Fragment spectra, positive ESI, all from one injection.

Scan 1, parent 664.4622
Strong [> 10 %]: 664.464 [C34H66NO11+ precursor] 647.439 [C34H63O11+]. Weak [≤ 10 %]: 648.435 [C33H62NO11+] 233.189 277.214 [C18H29O2+] 133.085 [C6H13O3+] 278.220 89.059 [C4H9O2+] 165.091 535.305 [C26H47O11+].
Call: Composition C34H66NO11+; not identified further. Retention 9.1 min.

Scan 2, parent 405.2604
Strong [> 10 %]: 405.260 [C22H38NaO5+ precursor] 171.137 [C10H19O2+] 172.142.
Call: Composition C22H38NaO5+; not identified further. This ion alone may not settle the call. Retention 9.8 min.

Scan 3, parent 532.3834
Strong [> 10 %]: 532.384 [C28H54NO8+ precursor] 515.357 [C28H51O8+] 277.216 [C18H29O2+] 516.356 [C27H50NO8+] 133.084 233.193 89.059 403.234 [C20H35O8+] 121.063. Weak [≤ 10 %]: 321.244.
Call: Composition C28H54NO8+; not identified further. Likely class: Benzene and substituted derivatives. Retention 9.8 min.

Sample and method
Instrument: maXis 4G
Run type: blank
Data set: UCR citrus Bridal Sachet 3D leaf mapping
Keywords: citrus, orange, HLB, greening, leaf
